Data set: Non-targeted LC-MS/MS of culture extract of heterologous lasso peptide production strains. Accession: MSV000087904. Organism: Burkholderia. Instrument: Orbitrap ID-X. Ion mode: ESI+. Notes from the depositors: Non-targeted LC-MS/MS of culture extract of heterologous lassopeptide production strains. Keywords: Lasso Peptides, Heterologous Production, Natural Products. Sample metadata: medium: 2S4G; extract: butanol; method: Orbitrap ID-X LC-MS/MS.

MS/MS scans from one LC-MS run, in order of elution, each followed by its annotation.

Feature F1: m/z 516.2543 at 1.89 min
516.2521 100 C22H35N7NaO6+ precursor
263.1061 63
320.1276 63
70.0652 52 C4H8N+
127.0867 36 C6H11N2O+
169.1337 27 C9H17N2O+
155.0815 18 C7H11N2O2+
166.0533 17 C11H6N2+•
199.1079 12 C9H15N2O3+
291.1429 11 C12H20N4NaO3+
256.1291 11
234.1218 9 C10H17N3NaO2+
269.0933 8
270.0965 7
254.1507 6
419.1970 6
197.1287 6 C10H17N2O2+
429.1810 5
187.1080 4 C8H15N2O3+
362.1805 4 C15H25N5NaO4+
277.1277 4 C11H18N4NaO3+
72.0807 3 C4H10N+
452.2520 3 C21H34N5O6+
129.1025 3 C6H13N2O+
498.2458 3 C22H33N7NaO5+
372.1645 3 C16H23N5NaO4+
245.0950 3
320.1707 3
365.1830 2
130.0500 2
86.0962 2
302.1172 2
84.0808 2
132.0662 2
167.0811 2
147.0762 2
Annotation: C22H35N7NaO6+; most likely C22H35N7O6 as [M+Na]+. No structure assigned. This ion alone may not settle the call. (p = 0.93)

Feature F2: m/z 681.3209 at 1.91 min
357.1767 100
127.0865 68 C6H11N2O+
681.3177 42 C29H45N8O11+ precursor
260.1241 30 C10H18N3O5+
155.0814 22 C7H11N2O2+
527.2446 19 C22H35N6O9+
422.2037 18
325.1506 17
268.1294 15 C12H18N3O4+
171.0765 14 C7H11N2O3+
250.1188 13 C12H16N3O3+
86.0599 9 C4H8NO+
624.2970 7 C27H42N7O10+
297.1561 4
211.1078 4
365.1820 4
414.1989 4
394.2091 3
339.1666 3
139.0865 3
228.0980 3
143.0815 3
404.1931 3
185.0922 3
367.1977 2
606.2881 2
519.2550 2
167.0816 2
337.1856 2
183.0765 2
663.3077 2
222.1237 2
195.1125 2
126.0548 2
212.1033 2
252.1344 2
Annotation: C29H45N8O11+; most likely C29H44N8O11 as [M+H]+. No structure assigned. (p = 0.93).
Structure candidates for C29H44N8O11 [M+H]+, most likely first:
  CC(NC(=O)CNC(=O)C1CC(O)CN1C(=O)C1CCCN1C(=O)CNC(=O)C1CC(O)CN1C(=O)C1CCCN1C(=O)CN)C(=O)O (in silico) 16%
  not listed 84%

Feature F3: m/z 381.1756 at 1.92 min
381.1748 100 C15H26N4NaO6+ precursor
282.1064 51 C10H17N3NaO5+
211.0692 21 C7H12N2NaO4+
324.1530 20 C13H23N3NaO5+
211.1056 18 C8H16N2NaO3+
185.0535 17 C5H10N2NaO4+
154.0476 14 C5H9NNaO3+
252.0958 10 C9H15N3NaO4+
219.1343 9 C9H19N2O4+
86.0600 8 C4H8NO+
70.0651 7 C4H8N+
132.1020 7 C6H14NO2+
86.0964 7 C5H12N+
173.1287 6 C8H17N2O2+
72.0808 4 C4H10N+
213.1235 4 C10H17N2O3+
306.1430 3 C13H21N3NaO4+
155.0429 3 C4H8N2NaO3+
167.0931 3 C7H11N4O+
143.1181 3 C7H15N2O+
288.1327 2 C13H19N3NaO3+
141.1023 2 C7H13N2O+
101.0711 2 C4H9N2O+
201.1237 2
351.1645 2
156.0769 2
110.0713 2
85.0283 2
165.1000 2
138.0528 2
127.0866 1
136.0757 1
129.0661 1
182.0813 1
195.0738 1
237.1203 1
Annotation: C15H26N4NaO6+; most likely C15H26N4O6 as [M+Na]+. No structure assigned. Class: Carboxylic acids and derivatives. This ion alone may not settle the call. (p = 0.91)

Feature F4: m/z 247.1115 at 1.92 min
183.1131 100 C9H15N2O2+
155.1181 27 C8H15N2O+
127.0868 21 C6H11N2O+
99.0918 18 C5H11N2+
101.0711 11 C4H9N2O+
70.0653 10 C4H8N+
56.0496 9 C3H6N+
83.0493 9 C5H7O+
138.0916 8 C8H12NO+
82.0653 7 C5H8N+
85.0398 7 C3H5N2O+
72.0809 6 C4H10N+
116.0708 6 C5H10NO2+
84.0445 6 C4H6NO+
55.0544 5 C4H7+
95.0857 3
110.0966 3
104.0530 2
69.0700 2
61.0108 2
127.0505 2
102.0551 2
74.0602 2
73.0398 2
110.0602 1
58.0653 1
Annotation: C10H19N2O3S+; most likely C10H18N2O3S as [M+H]+. No structure assigned. Class: Carboxylic acids and derivatives. (p = 0.98)

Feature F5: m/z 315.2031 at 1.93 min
145.0975 100 C6H13N2O2+
100.0758 35 C5H10NO+
143.1182 25 C7H15N2O+
86.0964 16 C5H12N+
75.0553 8 C2H7N2O+
128.0708 4 C6H10NO2+
82.0651 2
69.0699 1
127.0868 1
Annotation: C14H27N4O4+; most likely C14H26N4O4 as [M+H]+. No structure assigned. Class: Carboxylic acids and derivatives. (p = 0.97)

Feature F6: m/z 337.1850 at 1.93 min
70.0651 100 C4H8N+
127.0866 44 C6H11N2O+
337.1851 34 C14H26N4NaO4+ precursor
71.0685 29
128.0900 24
86.0600 10 C4H8NO+
189.0871 9 C7H13N2O4+
155.0815 7 C7H11N2O2+
190.0902 7
120.0808 5 C8H10N+
156.0847 5
121.0843 4
280.1375 4
87.0635 3
188.0709 2
136.0758 2
167.0792 2
210.1220 2
137.0793 2
225.0984 1
166.0590 1
146.0599 1
110.0711 1
150.0525 1
Annotation: C14H26N4NaO4+; most likely C14H26N4O4 as [M+Na]+. No structure assigned. This ion alone may not settle the call. (p = 0.91)

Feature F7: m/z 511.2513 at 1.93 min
127.0866 100 C6H11N2O+
70.0651 90 C4H8N+
396.1881 84 C17H26N5O6+
155.0815 31 C7H11N2O2+
368.1933 20 C16H26N5O5+
242.1139 20 C10H16N3O4+
171.0766 20 C7H11N2O3+
299.1357 18 C12H19N4O5+
153.1023 18 C8H13N2O+
86.0601 17 C4H8NO+
268.1297 14 C12H18N3O4+
325.1509 12 C14H21N4O5+
357.1770 10 C15H25N4O6+
271.1406 8 C11H19N4O4+
116.0706 8 C5H10NO2+
214.1190 7 C9H16N3O3+
511.2497 7 C22H35N6O8+ precursor
378.1778 6 C17H24N5O5+
339.1666 6 C15H23N4O5+
250.1190 5 C12H16N3O3+
181.0974 5 C9H13N2O2+
311.1351 5 C13H19N4O5+
143.0816 4 C6H11N2O2+
187.1080 4 C8H15N2O3+
311.1725 4
228.0983 3
211.1080 3
301.1880 3
213.1238 3
283.1409 3
183.1496 3
173.0924 3
211.1445 3
351.1664 3
188.1031 3
228.1347 2
Annotation: C22H35N6O8+; most likely C22H34N6O8 as [M+H]+. No structure assigned. Class: Polypeptides. (p = 0.99)

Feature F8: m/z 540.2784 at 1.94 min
187.1080 100 C8H15N2O3+
354.1784 61 C15H24N5O5+
226.1194 57 C10H16N3O3+
244.1299 54
127.0865 33 C6H11N2O+
269.1618 33 C12H21N4O3+
412.2213 32
155.0816 27 C7H11N2O2+
115.0864 25 C5H11N2O+
540.2802 20 C23H38N7O8+ precursor
326.1830 20 C14H24N5O4+
297.1574 19
251.1509 14 C12H19N4O2+
336.1676 14 C15H22N5O4+
203.1028 13 C8H15N2O4+
169.0975 13 C8H13N2O2+
141.1023 12 C7H13N2O+
172.1083 11 C7H14N3O2+
198.1242 9 C9H16N3O2+
110.0711 9 C5H8N3+
283.1411 9 C12H19N4O4+
309.1566 8 C14H21N4O4+
136.0757 8 C8H10NO+
153.1021 8 C8H13N2O+
238.1198 6
325.1516 6 C14H21N4O5+
252.1347 5 C12H18N3O3+
451.2310 5 C20H31N6O6+
257.1236 5
156.0765 5 C6H10N3O2+
315.1660 5 C13H23N4O5+
255.1451 4 C11H19N4O3+
208.1098 4
181.0974 4
244.1559 4
129.0654 4
Annotation: C23H38N7O8+; most likely C23H37N7O8 as [M+H]+. No structure assigned. Class: Polypeptides. (p = 1.00)

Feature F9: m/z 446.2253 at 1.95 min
276.1194 100 C10H18N3O6+
86.0601 74 C4H8NO+
171.0767 44 C7H11N2O3+
143.0818 27 C6H11N2O2+
258.1089 21 C10H16N3O5+
143.1180 13 C7H15N2O+
86.0963 8 C5H12N+
145.0610 8 C5H9N2O3+
68.0496 5 C4H6N+
189.0873 4
163.0716 4
276.1452 2
106.0500 2
171.1125 1
Annotation: C18H32N5O8+; most likely C18H31N5O8 as [M+H]+. No structure assigned. (p = 0.99).
Structure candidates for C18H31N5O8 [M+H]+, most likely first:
  CC(C)CC(NC(=O)CN)C(=O)N1CC(O)CC1C(=O)NCC(=O)NC(CO)C(=O)O (in silico) 7%
  CCC(C)C(NC(=O)CN)C(=O)N1CC(O)CC1C(=O)NCC(=O)NC(CO)C(=O)O (in silico) 4%
  not listed 89%

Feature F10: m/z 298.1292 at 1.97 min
120.0810 100 C8H10N+
234.1132 100 C13H16NO3+
132.0810 57 C9H10N+
131.0580 42
262.1082 41 C14H16NO4+
91.0544 33 C7H7+
130.0654 32 C9H8N+
156.0812 30 C11H10N+
144.0811 28 C10H10N+
87.0316 24
280.1190 22 C14H18NO5+
216.1027 17 C13H14NO2+
198.0919 16 C13H12NO+
103.0544 16 C8H7+
85.0285 11 C4H5O2+
162.0918 11 C10H12NO+
166.0867 10 C9H12NO2+
69.0336 9 C4H5O+
105.0701 8 C8H9+
57.0336 7 C3H5O+
131.0489 7 C9H7O+
134.0967 7 C9H12N+
174.0919 6 C11H12NO+
107.0494 6 C7H7O+
114.0552 6 C5H8NO2+
59.0367 6
170.0969 6 C12H12N+
87.0442 6 C4H7O2+
108.0446 4 C6H6NO+
178.0867 4 C10H12NO2+
252.1239 4 C13H18NO4+
112.0395 4
115.0392 4
168.0812 4
129.0702 4
244.0979 3
Annotation: The ion is C14H20NO6+. Class: Carboxylic acids and derivatives. (p = 1.00)

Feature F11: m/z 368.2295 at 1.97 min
70.0652 100 C4H8N+
212.1396 72 C10H18N3O2+
115.0867 35 C5H11N2O+
127.0867 21 C6H11N2O+
269.1613 13 C12H21N4O3+
72.0808 8 C4H10N+
155.0816 8 C7H11N2O2+
251.1507 3
157.0974 2
129.1024 1
Annotation: C17H30N5O4+; most likely C17H29N5O4 as [M+H]+. No structure assigned. Class: Polypeptides. (p = 0.99).
Structure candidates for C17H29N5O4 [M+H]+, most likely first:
  CC(C)C(N)C(=O)NCC(=O)N1CCCC1C(=O)N1CCCC1C(N)=O (in silico) 17%
  not listed 83%

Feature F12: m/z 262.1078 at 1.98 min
91.0543 100 C7H7+
130.0652 66 C9H8N+
156.0809 51 C11H10N+
103.0543 41 C8H7+
120.0809 37 C8H10N+
69.0335 18 C4H5O+
112.0394 17 C5H6NO2+
107.0492 16 C7H7O+
84.0808 15 C5H10N+
198.0915 14 C13H12NO+
114.0551 14 C5H8NO2+
216.1022 13 C13H14NO2+
131.0493 11 C9H7O+
262.1077 10 C14H16NO4+ precursor
170.0967 9 C12H12N+
79.0543 9 C6H7+
108.0445 6 C6H6NO+
87.0441 6 C4H7O2+
168.0811 6 C12H10N+
85.0284 5 C4H5O2+
80.0495 4 C5H6N+
143.0857 4 C11H11+
81.0335 4 C5H5O+
118.0653 4
176.0708 4
97.0285 4
129.0700 3
121.0843 3
102.0914 3
172.0760 3
130.0867 3
180.0811 3
113.0472 3
216.1236 3
105.0700 3
144.0810 3
Annotation: The ion is C14H16NO4+. (p = 0.99)

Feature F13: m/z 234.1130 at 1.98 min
132.0809 100 C9H10N+
105.0699 53 C8H9+
144.0810 38 C10H10N+
120.0809 27 C8H10N+
91.0542 25 C7H7+
130.0653 23 C9H8N+
234.1134 23 C13H16NO3+ precursor
85.0283 16 C4H5O2+
134.0966 14 C9H12N+
115.0543 11 C9H7+
162.0917 10 C10H12NO+
117.0574 9
69.0334 8 C4H5O+
117.0699 8 C9H9+
119.0731 7
129.0700 6 C10H9+
103.0543 6 C8H7+
57.0334 5 C3H5O+
156.0810 5 C11H10N+
121.0649 3
70.0651 3
174.0918 3
133.0649 3
170.0969 3
61.0284 2
118.0653 2
56.0494 2
79.0541 2
70.0287 2
143.0732 2
145.0650 2
146.0967 2
86.0964 2
55.0178 2
112.0394 1
131.0731 1
Annotation: The ion is C13H16NO3+. (p = 1.00)

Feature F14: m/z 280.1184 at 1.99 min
120.0809 100 C8H10N+
234.1130 76 C13H16NO3+
132.0810 62 C9H10N+
131.0579 50
91.0543 44 C7H7+
130.0653 41 C9H8N+
87.0316 41
156.0811 33 C11H10N+
144.0810 30 C10H10N+
262.1080 26 C14H16NO4+
103.0544 22 C8H7+
216.1025 17 C13H14NO2+
198.0917 15 C13H12NO+
85.0285 13 C4H5O2+
105.0700 11 C8H9+
59.0367 10
69.0336 10 C4H5O+
107.0493 8 C7H7O+
162.0917 8 C10H12NO+
114.0551 7 C5H8NO2+
280.1188 7 C14H18NO5+ precursor
170.0968 7 C12H12N+
131.0490 7 C9H7O+
57.0336 7 C3H5O+
174.0919 7 C11H12NO+
87.0442 6 C4H7O2+
134.0966 6 C9H12N+
112.0394 6 C5H6NO2+
129.0701 6 C10H9+
166.0866 5 C9H12NO2+
108.0445 4 C6H6NO+
168.0811 4
79.0543 4
115.0391 4
176.0711 3
115.0545 3
Annotation: The ion is C14H18NO5+. (p = 1.00)

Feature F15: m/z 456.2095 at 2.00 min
70.0652 100 C4H8N+
187.1079 68 C8H15N2O3+
127.0867 26 C6H11N2O+
244.1294 24 C10H18N3O4+
155.0816 14 C7H11N2O2+
195.0766 10 C9H11N2O3+
189.0871 8 C7H13N2O4+
286.1403 7 C12H20N3O5+
115.0866 3
339.1662 3
132.0657 3
367.1613 2
208.0721 2
227.1030 2
86.0601 2
254.1138 2
140.0708 1
197.0924 1
226.1187 1
229.1185 1
213.0872 1
86.0965 1
394.1718 1
169.0610 1
222.1317 1
195.1125 1
410.2032 1
185.0923 1
Annotation: C19H30N5O8+; most likely C19H29N5O8 as [M+H]+. No structure assigned. (p = 0.98)

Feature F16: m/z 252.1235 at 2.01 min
132.0808 100 C9H10N+
120.0808 67 C8H10N+
234.1129 38 C13H16NO3+
105.0698 32 C8H9+
144.0809 25 C10H10N+
206.1178 18 C12H16NO2+
91.0542 16 C7H7+
130.0652 14 C9H8N+
85.0284 13 C4H5O2+
119.0730 11 C8H9N+•
134.0965 10 C9H12N+
136.0619 9
170.0967 9 C12H12N+
69.0334 9 C4H5O+
162.0914 9 C10H12NO+
115.0542 7 C9H7+
70.0651 7 C4H8N+
110.0712 7
103.0542 7 C8H7+
87.0440 7 C4H7O2+
188.1072 6 C12H14NO+
57.0335 6 C3H5O+
117.0572 6
117.0699 5 C9H9+
176.1073 5 C11H14NO+
166.0866 5 C9H12NO2+
129.0698 4 C10H9+
107.0604 4
118.0651 4
111.0747 3
158.0964 3
121.0647 3
86.0600 3
86.0964 2
180.0517 2
156.0806 2
Annotation: The ion is C13H18NO4+. (p = 1.00)

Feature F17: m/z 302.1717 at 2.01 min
132.0656 100 C5H10NO3+
86.0963 46 C5H12N+
86.0600 37 C4H8NO+
143.1181 30 C7H15N2O+
68.0494 8 C4H6N+
116.0706 2
70.0650 2
114.0550 2
72.0807 1
Annotation: C13H24N3O5+; most likely C13H23N3O5 as [M+H]+. No structure assigned. Class: Carboxylic acids and derivatives. (p = 0.99).
Structure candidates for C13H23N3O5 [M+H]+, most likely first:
  CC(C)CC(NC(=O)CN)C(=O)N1CC(O)CC1C(=O)O 27%
  CCC(C)C(NC(=O)CN)C(=O)N1CC(O)CC1C(=O)O (in silico) 6%
  not listed 67%

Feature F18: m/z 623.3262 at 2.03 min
623.3245 100 C26H43N10O8+ precursor
294.1564 17 C13H20N5O3+
237.1346 11 C11H17N4O2+
212.1393 11 C10H18N3O2+
127.0864 9 C6H11N2O+
112.0867 7 C5H10N3+
595.3303 7 C25H43N10O7+
115.0864 6 C5H11N2O+
226.1188 6 C10H16N3O3+
352.1615 6 C15H22N5O5+
462.2454 6 C21H32N7O5+
242.1135 5 C10H16N3O4+
381.1884 5 C16H25N6O5+
370.1718 5 C15H24N5O6+
155.0813 5 C7H11N2O2+
606.2987 5 C26H40N9O8+
269.1611 5 C12H21N4O3+
224.1030 4 C10H14N3O3+
324.1660 4
169.0970 3 C8H13N2O2+
313.1507 3 C13H21N4O5+
588.2872 3 C26H38N9O7+
578.3037 3 C25H40N9O7+
295.1399 3
605.3150 3 C26H41N10O7+
311.1829 3 C13H23N6O3+
254.1611 3 C11H20N5O2+
153.1021 3 C8H13N2O+
283.1406 3
141.1021 3 C7H13N2O+
266.1609 3
113.0706 3 C5H9N2O+
285.1562 2
320.1714 2
363.1765 2
509.2461 2 C21H33N8O7+
Annotation: The ion is C26H43N10O8+. Class: Carboxylic acids and derivatives. (p = 0.97)
